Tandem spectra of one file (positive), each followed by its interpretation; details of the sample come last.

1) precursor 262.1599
115.0536;107 [C9H7+],
117.0693;47 [C9H9+],
145.0643;93,
153.0691;74 [C12H9+],
165.0704;67 [C13H9+],
190.0755;75,
191.0874;235 [C15H11+],
192.0908;55,
203.0834;82,
205.1008;55 [C16H13+],
215.0889;137,
216.0955;341,
217.0892;89,
228.0955;78,
231.1195;540 [C18H15+],
232.1201;75,
256.9568;68,
262.1589;999 [precursor]
Best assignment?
Ion formula C19H20N+; adduct and structure open. Elutes at 3.3 min.

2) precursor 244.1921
83.0851;42 [C6H11+],
84.0806;67 [C5H10N+],
108.9968;46,
123.1172;60 [C9H15+],
124.1139;72,
140.9885;42,
163.1518;156,
180.1755;159 [C12H22N+],
181.1606;57 [C12H21O+],
181.1779;45,
195.1209;41,
208.1751;86,
226.1817;999 [C13H24NO2+],
227.1656;55 [C13H23O3+],
227.1860;87,
228.1763;59,
232.0309;58,
244.1943;117 [precursor]
Annotation?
C13H26NO3+; most likely C13H25NO3 as [M+H]+. No structure assigned. Elutes at 4.4 min.
Possible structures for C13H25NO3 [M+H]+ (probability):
  N-Undecanoylglycine, CCCCCCCCCCC(=O)NCC(=O)O 45%
  other 55%

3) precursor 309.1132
121.0289;83 [C7H5O2+],
129.0716;40 [C10H9+],
147.0821;217 [C10H11O+],
155.0871;53 [C12H11+],
163.0394;999 [C9H7O3+],
164.0426;111,
167.0875;48 [C13H11+],
173.0249;70,
174.0316;21,
183.0802;51 [C13H11O+],
191.0336;55 [C10H7O4+],
223.0781;85,
224.0764;24,
251.0716;776 [C16H11O3+],
252.0748;92,
291.0990;28,
293.2034;24,
309.1142;404 [precursor]
Identity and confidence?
Ion formula C19H17O4+; adduct and structure open. Elutes at 5.5 min.

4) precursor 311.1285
91.0547;27,
105.0703;62 [C8H9+],
121.0286;49 [C7H5O2+],
131.0851;24,
155.0863;25,
163.0396;143 [C9H7O3+],
175.0399;488 [C10H7O3+],
176.0412;35,
183.0813;37,
189.0561;122 [C11H9O3+],
191.0362;17,
215.0720;48 [C13H11O3+],
251.0710;305 [C16H11O3+],
252.0739;49,
293.1184;999 [C19H17O3+],
294.1216;225,
309.1322;20,
311.1294;174 [precursor]
What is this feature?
Ion formula C19H19O4+; adduct and structure open. Likely class: Coumarins and derivatives. Elutes at 5.1 min.

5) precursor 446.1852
100.1163;83,
118.0395;102 [C6H4N3+],
139.0646;143,
167.0167;426 [C8H7O2S+],
209.0993;93 [C12H17OS+],
226.0927;174 [C8H12N5O3+],
286.0626;219 [C9H12N5O4S+],
287.0644;195 [C18H11N2S+],
304.0794;319 [C19H14NOS+],
306.9076;105,
319.1798;133,
321.1057;999 [C19H17N2OS+],
322.1096;157,
331.2268;93,
332.2234;86,
347.0798;549 [C15H15N4O4S+],
348.0774;90 [C14H14N5O4S+],
349.0882;112
Which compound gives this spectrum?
C21H28N5O4S+; most likely C21H27N5O4S as [M+H]+. No structure assigned. Elutes at 4.9 min.
Possible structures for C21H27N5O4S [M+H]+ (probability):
  Cc1cncc(C(=O)NCCc2ccc(S(=O)(=O)NC(=O)NC3CCCCC3)cc2)n1 16%
  other 84%

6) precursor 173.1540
85.1013;280 [C6H13+],
89.0610;261,
90.9030;40,
95.0870;55 [C7H11+],
97.0682;83,
101.0962;55 [C6H13O+],
103.0755;204 [C5H11O2+],
131.9324;110,
141.0586;59,
150.9418;55,
151.9846;40,
155.0583;70,
156.1376;46,
163.0143;66,
167.9497;55,
168.9874;55,
173.1550;999 [precursor]
Identity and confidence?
C10H21O2+; most likely C10H20O2 as [M+H]+. No structure assigned. Elutes at 6.6 min.
Possible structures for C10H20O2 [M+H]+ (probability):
  Capric acid, CCCCCCCCCC(=O)O 33%
  other 67%

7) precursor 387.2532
133.1024;79 [C10H13+],
145.1027;63 [C11H13+],
159.1180;80 [C12H15+],
199.1485;90 [C15H19+],
215.1424;52 [C15H19O+],
217.1568;60,
227.1441;106 [C16H19O+],
245.1523;61 [C16H21O2+],
261.1851;110 [C17H25O2+],
269.1922;53 [C19H25O+],
275.1955;53,
311.1913;47,
341.2446;61,
351.2307;214 [C24H31O2+],
369.2451;436 [C24H33O3+],
369.7030;48,
370.2447;189,
387.2537;999 [precursor]
Which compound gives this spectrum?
Ion formula C24H35O4+; adduct and structure open. Elutes at 5.3 min.

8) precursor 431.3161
97.0645;135 [C6H9O+],
121.1043;66,
125.0599;57 [C7H9O2+],
145.1039;64,
147.1165;49 [C11H15+],
157.1025;64 [C12H13+],
177.1286;359 [C12H17O+],
184.0687;55,
241.2031;63,
297.2192;92,
367.3013;91 [C26H39O+],
368.3034;52,
371.1661;82,
382.6686;57,
395.2952;336 [C27H39O2+],
413.3051;261 [C27H41O3+],
414.3104;62,
431.3151;999 [precursor]
Which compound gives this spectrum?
Ion formula C27H43O4+; adduct and structure open. Elutes at 7.2 min.

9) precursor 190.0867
99.8785;31,
105.0287;50,
121.0763;34,
128.0533;39,
130.0656;999 [C9H8N+],
131.0656;79,
134.0360;36,
148.8959;33,
159.9844;31,
165.0274;35,
166.0533;42,
167.0402;44,
171.0419;32,
172.0767;249 [C11H10NO+],
173.0790;42,
176.1184;50,
186.0446;32,
190.0883;464 [precursor]
What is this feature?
C11H12NO2+; most likely C11H11NO2 as [M+H]+. No structure assigned. Elutes at 3.5 min.
Possible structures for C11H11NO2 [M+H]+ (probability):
  Indole-3-propionic acid, O=C(O)CCc1c[nH]c2ccccc12 33%
  other 67%

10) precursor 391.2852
95.0863;43 [C7H11+],
145.1014;39,
159.1169;40 [C12H15+],
160.1236;41,
171.1177;65 [C13H15+],
173.1333;37,
191.1070;37,
199.1488;41 [C15H19+],
213.1640;103 [C16H21+],
245.1565;84,
247.1747;81,
255.2081;49,
319.2440;36,
337.2563;81 [C24H33O+],
355.2649;999 [C24H35O2+],
356.2688;185,
373.2728;339 [C24H37O3+],
391.2795;101
Annotation?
Ion formula C24H39O4+; adduct and structure open. Likely class: Steroids and steroid derivatives. Elutes at 5.4 min.

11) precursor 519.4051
119.0856;338 [C9H11+],
125.0956;216 [C8H13O+],
131.0861;219 [C10H11+],
139.1131;363 [C9H15O+],
184.0745;263,
241.1944;191 [C18H25+],
255.1728;197,
405.3091;341,
406.3153;222,
483.3871;410 [C32H51O3+],
484.3842;260,
485.3941;219,
499.3911;254,
501.3962;999 [C32H53O4+],
502.4026;554,
503.4147;197,
517.3367;257,
519.4091;370 [precursor]
Identity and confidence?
Best ion formula, uncertain: C32H55O5+. Elutes at 9.3 min.

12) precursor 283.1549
79.0589;15,
119.1271;14,
135.0436;29,
153.0548;30,
167.0735;22,
193.1245;23,
201.1524;15,
205.1244;16,
209.1183;42 [C12H17O3+],
223.1331;999 [C13H19O3+],
224.1374;175,
243.1387;34,
265.1444;300 [C15H21O4+],
266.1462;72,
267.1501;15,
279.0530;12,
281.2577;12,
283.1581;69 [precursor]
Identity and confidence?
C15H23O5+; most likely C15H22O5 as [M+H]+. No structure assigned. Elutes at 6.8 min.

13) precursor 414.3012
135.1170;39 [C10H15+],
149.1348;52,
158.0819;159 [C7H12NO3+],
159.1162;101 [C12H15+],
161.1323;87 [C12H17+],
175.1486;50 [C13H19+],
177.1250;45,
187.1466;55,
199.1469;59,
201.1637;61 [C15H21+],
203.1435;40 [C14H19O+],
215.1796;127 [C16H23+],
216.1873;45,
238.1452;61 [C13H20NO3+],
243.2180;48,
339.2736;103,
412.2920;41,
414.3034;999 [precursor]
Identity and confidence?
Ion formula C26H40NO3+; adduct and structure open. Possibly formed in the source. Elutes at 4.8 min.

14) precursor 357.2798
119.0877;46,
121.1018;39 [C9H13+],
133.1046;49,
135.1196;46,
147.1183;173 [C11H15+],
167.1063;40 [C10H15O2+],
173.1333;31 [C13H17+],
175.1469;65,
193.1232;83 [C12H17O2+],
201.1636;57 [C15H21+],
203.1804;31 [C15H23+],
235.1723;35,
247.1702;107 [C16H23O2+],
249.1879;35,
328.0898;41,
336.0696;37,
339.2711;50 [C24H35O+],
357.2814;999 [precursor]
What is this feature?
Ion formula C24H37O2+; adduct and structure open. Likely class: Steroids and steroid derivatives. Elutes at 5.5 min.

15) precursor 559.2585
120.0425;140,
238.0993;131,
248.0833;246,
250.1018;999 [C17H13FN+],
251.1064;453,
292.1513;466 [C20H19FN+],
304.9500;163,
362.1545;217,
413.2392;297 [C28H30FN2+],
431.2425;211 [C29H32FO2+],
432.2563;236 [C28H34NO3+],
440.2253;390,
441.2268;348 [C30H30FO2+],
442.2392;140,
449.2668;220,
466.2050;326,
557.1544;147,
559.2621;986 [precursor]
Best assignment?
C33H36FN2O5+; most likely C33H35FN2O5 as [M+H]+. No structure assigned. Likely class: Pyrroles. Elutes at 6.4 min.
Possible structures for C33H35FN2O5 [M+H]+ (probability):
  CC(C)c1c(C(=O)Nc2ccccc2)c(-c2ccc(F)cc2)c(-c2ccccc2)n1CCC(O)CC(O)CC(=O)O 12%
  CC(C)c1c(C(=O)Nc2ccccc2)c(-c2ccccc2)c(-c2ccc(F)cc2)n1CCC(O)CCC(O)C(=O)O 6%
  CC(C)c1c(C(=O)Nc2ccccc2)c(-c2ccccc2)c(-c2ccccc2F)n1CCC(O)CC(O)CC(=O)O 4%
  CC(C)n1c(CCC(O)CC(O)CC(=O)O)c(-c2ccc(F)cc2)c(-c2ccccc2)c1C(=O)Nc1ccccc1 3%
  other 75%

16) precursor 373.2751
120.0859;43,
131.0876;127,
133.1080;45,
143.0906;42,
159.1185;98 [C12H15+],
197.1327;53 [C15H17+],
199.1512;43,
213.1636;68 [C16H21+],
228.1458;43,
239.1785;101 [C18H23+],
245.1533;104 [C16H21O2+],
254.2039;81,
259.1729;54,
287.2058;44,
319.2460;48,
355.2628;999 [C24H35O2+],
356.2708;218,
373.2751;527 [precursor]
Best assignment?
[M+H-2H2O]+ of C24H40O5: cholic acid, CC(CCC(=O)O)C1CCC2C3C(O)CC4CC(O)CCC4(C)C3CC(O)C12C, or an isomer much like it. Likely class: Steroids and steroid derivatives. Elutes at 5.4 min.
Possible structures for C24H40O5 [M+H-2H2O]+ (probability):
  cholic acid, CC(CCC(=O)O)C1CCC2C3C(O)CC4CC(O)CCC4(C)C3CC(O)C12C 20%
  CC(CCC(=O)O)C1CC2C3C(O)CC4CC(O)CCC4(C)C3CC(O)C2(C)C1 5%
  avicholic acid, CC(CCC(=O)O)C1C(O)CC2C3C(O)CC4CC(O)CCC4(C)C3CCC21C 4%
  3alpha,12alpha,15alpha-Trihydroxy-5beta-cholan-24-oic Acid, CC(CCC(=O)O)C1CC(O)C2C3CCC4CC(O)CCC4(C)C3CC(O)C12C 3%
  other 68%

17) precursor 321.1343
109.0660;17,
159.0444;273 [C10H7O2+],
177.0568;123,
195.0686;62,
198.0622;15,
207.0005;23,
207.0654;999 [C11H11O4+ (piece *Cc1c(O)c2c(c(C)c1OC)COC2=O)],
208.0696;108,
209.0682;21,
259.1002;17,
275.1280;204 [C16H19O4+],
276.1342;41,
277.0678;13,
285.1110;66 [C17H17O4+],
303.1249;381 [C17H19O5+],
304.1304;92,
305.1306;18,
321.1360;442 [precursor]
Best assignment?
Level 2: mycophenolic acid | C17H20O6 | [M+H]+ | COc1c(C)c2c(c(O)c1CC=C(C)CCC(=O)O)C(=O)OC2. Belongs to Isocoumarans. Elutes at 3.4 min.

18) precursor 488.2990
147.1215;16,
199.1515;19,
319.2475;30 [C17H35O5+],
320.2436;17 [C16H34NO5+],
412.2843;37,
413.2653;51 [C24H38NaO4+],
414.2878;22 [C22H40NO6+],
430.2937;24,
431.3069;19,
448.3071;15,
468.2444;14,
470.2865;55 [C26H41NNaO5+],
476.7747;15,
477.2976;18,
485.2922;37,
485.7903;43,
486.2502;30,
488.2982;999 [precursor]
Annotation?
Ion formula C26H43NNaO6+; adduct and structure open. Likely class: Steroids and steroid derivatives. Elutes at 4.8 min.

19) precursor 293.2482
81.0701;219 [C6H9+],
85.0639;187 [C5H9O+],
93.0601;104,
95.0851;999 [C7H11+],
107.0705;104,
107.0871;181 [C8H11+],
123.1164;167 [C9H15+],
137.1341;161 [C10H17+],
141.0918;121 [C8H13O2+],
163.1127;107 [C11H15O+],
165.1666;144,
172.1222;118,
173.1295;233,
216.1415;124,
243.2082;291,
261.2235;107 [C18H29O+],
277.2078;132,
293.2470;659 [precursor]
Identity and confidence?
Ion formula C19H33O2+; adduct and structure open. Elutes at 8.8 min.

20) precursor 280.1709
115.0558;24,
149.0253;27,
153.0722;54,
191.0849;171 [C15H11+],
192.0869;31,
198.9798;28,
199.0518;27,
203.0821;36,
205.1013;115 [C16H13+],
215.0878;244,
216.0938;312,
217.0960;86,
221.0509;26,
229.1029;39,
231.1180;227 [C18H15+],
262.1604;999 [C19H20N+],
263.1631;164,
280.1723;337 [precursor]
What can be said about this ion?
[M+H]+ of C19H21NO: E-10-Hydroxynortriptyline, CNCCC=C1c2ccccc2CC(O)c2ccccc21, or an isomer much like it. Likely class: Dibenzocycloheptenes. Elutes at 2.9 min.
Possible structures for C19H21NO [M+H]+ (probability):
  E-10-Hydroxynortriptyline, CNCCC=C1c2ccccc2CC(O)c2ccccc21 45%
  other 55%

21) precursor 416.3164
76.0394;311 [C2H6NO2+],
81.0709;50 [C6H9+],
91.0542;51 [C7H7+],
93.0725;46,
149.1323;47 [C11H17+],
175.1499;62 [C13H19+],
177.1669;61,
207.0366;63,
213.1630;147 [C16H21+],
227.9745;44,
241.1953;53 [C18H25+],
304.1595;41,
323.2723;165 [C24H35+],
341.2873;120 [C24H37O+],
342.2856;84,
357.1947;51,
400.1418;41,
416.3166;999 [precursor]
Which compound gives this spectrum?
Ion formula C26H42NO3+; adduct and structure open. Likely class: Steroids and steroid derivatives. Elutes at 5.4 min.

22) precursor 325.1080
137.0235;31,
147.0810;130 [C10H11O+],
179.0347;999 [C9H7O4+],
180.0383;77,
181.0384;22,
189.0186;39,
199.0747;16,
207.0271;19,
207.1732;12,
239.0735;35,
267.0662;498 [C16H11O4+],
268.0713;65,
269.0707;11,
325.1095;417 [precursor]
What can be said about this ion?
C19H17O5+; most likely C19H16O5 as [M+H]+. No structure assigned. Likely class: Coumarins and derivatives. Elutes at 4.7 min.
Possible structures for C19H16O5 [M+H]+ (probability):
  6-hydroxywarfarin, CC(=O)CC(c1ccccc1)c1c(O)c2cc(O)ccc2oc1=O 46%
  7-Hydroxywarfarin, CC(=O)CC(c1ccccc1)c1c(O)c2ccc(O)cc2oc1=O 25%
  R-8-Hydroxywarfarin, CC(=O)CC(c1ccccc1)c1c(O)c2cccc(O)c2oc1=O 17%
  other 12%

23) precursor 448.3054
76.0400;106 [C2H6NO2+],
145.1023;95 [C11H13+],
158.0799;108,
183.1161;69 [C14H15+],
199.1484;113 [C15H19+],
209.1321;113 [C16H17+],
213.1635;89 [C16H21+],
227.1454;106 [C16H19O+],
227.1803;75 [C17H23+],
319.2446;127 [C24H31+],
337.2530;332 [C24H33O+],
338.2522;72,
412.2852;999 [C26H38NO3+],
413.2905;341,
414.3055;115,
430.2990;416 [C26H40NO4+],
431.3027;119,
448.3056;95 [precursor]
What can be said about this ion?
Ion formula C26H42NO5+; adduct and structure open. Likely class: Steroids and steroid derivatives. Elutes at 4.8 min.

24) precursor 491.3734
95.0879;89,
145.1016;92 [C11H13+],
185.1442;107,
211.1471;111 [C16H19+],
249.1867;145 [C16H25O2+],
259.1657;101,
317.2469;92 [C21H33O2+],
341.2502;104,
343.2638;153 [C23H35O2+],
363.2522;104 [C22H35O4+],
377.2733;174,
379.2848;91 [C23H39O4+],
455.3513;418 [C30H47O3+],
456.3581;198,
473.3633;999 [C30H49O4+],
474.3685;428,
489.3140;128,
491.3790;118 [precursor]
Annotation?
Ion formula C30H51O5+; adduct and structure open. Elutes at 8.5 min.

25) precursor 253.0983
144.9583;23,
165.0728;27,
167.0749;47,
179.0737;47,
180.0808;999 [C13H10N+],
181.0841;149,
182.0993;260,
183.1009;41,
195.0606;23,
208.0735;37,
210.0920;516 [C14H12NO+],
211.0950;133,
235.0866;17,
236.0722;183 [C15H10NO2+],
237.0733;21,
239.9770;20,
248.9914;18,
253.1000;117 [precursor]
Best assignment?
Level 2: Carbamazepine-10,11-epoxide | C15H12N2O2 | [M+H]+ | NC(=O)N1c2ccccc2C2OC2c2ccccc21 The isomer 2-Hydroxycarbamazepine (NC(=O)N1c2ccccc2C=Cc2cc(O)ccc21) fits about as well. Elutes at 3.2 min.

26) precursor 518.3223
86.0967;150 [C5H12N+],
104.1076;135 [C5H14NO+],
125.0013;41,
146.9822;363 [C2H5NaO4P+],
162.9480;27,
164.9924;22 [C2H7NaO5P+],
184.0739;270,
185.0773;25,
240.1001;29,
257.2503;33 [C16H33O2+],
313.2743;399 [C19H37O3+],
314.2769;99,
459.2501;297 [C21H41NaO7P+],
460.2518;68,
515.3147;152,
515.8158;140,
516.3169;51,
518.3224;999 [precursor]
Identity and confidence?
[M+Na]+ of LPC 16:0, C24H50NO7P. Elutes at 7.1 min.

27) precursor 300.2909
88.9535;65,
104.1071;121 [C5H14NO+],
122.0281;81,
139.1657;71,
159.0495;106,
160.0100;96,
165.1580;69,
195.1036;73,
224.8875;62,
227.0440;104,
229.8055;83,
246.1212;81,
252.2661;106,
264.2717;123,
271.1280;67,
282.2425;106,
282.2822;999 [C18H36NO+],
283.2736;183
Annotation?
Ion formula C18H38NO2+; adduct and structure open. Elutes at 6.7 min.

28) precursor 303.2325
81.0710;107 [C6H9+],
93.0697;84 [C7H9+],
109.1051;78,
121.1011;72 [C9H13+],
135.1179;81 [C10H15+],
149.1321;104 [C11H17+],
167.1090;100,
175.1113;84 [C12H15O+],
175.1456;78,
179.1053;123,
189.1698;100,
201.1654;123 [C15H21+],
215.1425;107 [C15H19O+],
219.1399;110 [C14H19O2+],
257.2281;268 [C19H29+],
258.2229;121,
285.2206;80 [C20H29O+],
303.2323;999 [precursor]
What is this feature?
Ion formula C20H31O2+; adduct and structure open. Elutes at 9.0 min.
Possible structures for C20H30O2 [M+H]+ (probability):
  C=CC1(C)C=C2CCC3C(C)(C(=O)O)CCCC3(C)C2CC1 30%
  C=CC1(C)CCC=C2C1CCC1C(C)(C(=O)O)CCCC21C 5%
  other 65%

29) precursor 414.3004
76.0398;83 [C2H6NO2+],
133.1013;79 [C10H13+],
145.1028;45 [C11H13+],
147.1175;74 [C11H15+],
149.1327;55 [C11H17+],
158.0848;57,
161.1325;80 [C12H17+],
175.1488;53 [C13H19+],
177.1262;46,
199.1494;47 [C15H19+],
201.1660;215 [C15H21+],
213.1684;44,
215.1804;128 [C16H23+],
321.2574;82 [C24H33+],
322.2660;52,
339.2686;198 [C24H35O+],
340.2715;53,
414.3028;999 [precursor]
What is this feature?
Ion formula C26H40NO3+; adduct and structure open. Likely class: Steroids and steroid derivatives. Elutes at 5.5 min.

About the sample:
Sample origin: Homo sapiens
Mass spectrometer: maXis 4G
Preparation in this study: Plasma extracted with the blood plasma SOP; analysed by untargeted LC-MS/MS on a maXis 4G QTOF.
Material: blood plasma
Clinical group: liver cirrhosis
Study: Nobel twin study blood plasma
Tags: blood, serum, twins, NAFLD, Cirrhosis
Accession: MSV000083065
